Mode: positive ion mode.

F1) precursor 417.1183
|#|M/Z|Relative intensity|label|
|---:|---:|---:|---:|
|1|399.108|999|C21H19O8+ loss of H2O|
|2|369.061|469|C19H13O8+ loss of C2H8O|
|3|137.024|273|C7H5O3+|
|4|167.071|171|C9H11O3+|
|5|345.061|114|C17H13O8+ loss of C4H8O|
|6|161.060|68|C10H9O2+|
|7|355.044|56|C18H11O8+ loss of C3H10O|
|8|219.029|54|C11H7O5+|
|9|181.049|52|C9H9O4+|
|10|330.038|46||
-> C21H21O9+; most likely C21H20O9 as [M+H]+. No structure assigned. Energy setting: 27.5.

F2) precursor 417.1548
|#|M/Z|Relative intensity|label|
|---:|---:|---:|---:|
|1|167.070|999|C9H11O3+|
|2|181.050|443|C9H9O4+|
|3|417.154|239|precursor|
|4|191.070|177|C11H11O3+|
|5|173.060|143|C11H9O2+|
|6|387.144|129|C21H23O7+ loss of CH2O|
|7|145.065|96|C10H9O+|
|8|233.081|89|C13H13O4+|
|9|123.044|73|C7H7O2+|
|10|117.070|54|C9H9+|
-> The ion is C22H25O8+. Class: Furanoid lignans. Energy setting: 27.5.

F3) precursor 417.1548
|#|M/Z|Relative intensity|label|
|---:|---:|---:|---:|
|1|167.071|999|C9H11O3+|
|2|181.050|294|C9H9O4+|
|3|417.156|279|precursor|
|4|173.060|159|C11H9O2+|
|5|387.144|129|C21H23O7+ loss of CH2O|
|6|123.044|83|C7H7O2+|
|7|145.065|81|C10H9O+|
|8|233.081|79|C13H13O4+|
|9|117.070|72|C9H9+|
|10|191.070|70|C11H11O3+|
-> The ion is C22H25O8+. Energy setting: 27.5.
Chance of each structure for C22H26O9 [M+H-H2O]+: Ciwujiatone, COc1cc(C(=O)C2COC(c3cc(OC)c(O)c(OC)c3)C2CO)cc(OC)c1O (0.34); other (0.66)

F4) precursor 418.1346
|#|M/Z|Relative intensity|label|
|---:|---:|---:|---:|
|1|168.066|999|C8H10NO3+|
|2|140.071|490|C7H10NO2+|
|3|69.071|315|C5H9+|
|4|136.040|221|C7H6NO2+|
|5|85.029|211|C4H5O2+|
|6|124.040|189|C6H6NO2+|
|7|97.029|185|C5H5O2+|
|8|154.050|144|C7H8NO3+|
|9|242.103|135|C11H16NO5+|
|10|228.087|107|C10H14NO5+|
-> The ion is C17H24NO11+. Energy setting: 27.5.

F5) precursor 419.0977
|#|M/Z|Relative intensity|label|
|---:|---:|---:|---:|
|1|419.098|999|precursor|
|2|383.076|875|C20H15O8+ loss of 2 H2O|
|3|329.066|865|C17H13O7+ loss of C3H6O3|
|4|299.055|669|C16H11O6+|
|5|401.087|571|C20H17O9+ loss of H2O|
|6|300.063|427|C16H12O6+•|
|7|313.071|384|C17H13O6+|
|8|353.066|264|C19H13O7+ loss of CH6O3|
|9|137.023|203|C7H5O3+|
|10|311.055|185|C17H11O6+|
-> The ion is C20H19O10+. Class: Flavonoids. Energy setting: 27.5.

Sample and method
Organism listed for the study: Rhynchosia volubilis
Acquired on: Q Exactive
Dataset: Reference metabolome of Rhynchosia volubilis, several tissues, redundant spectra removed
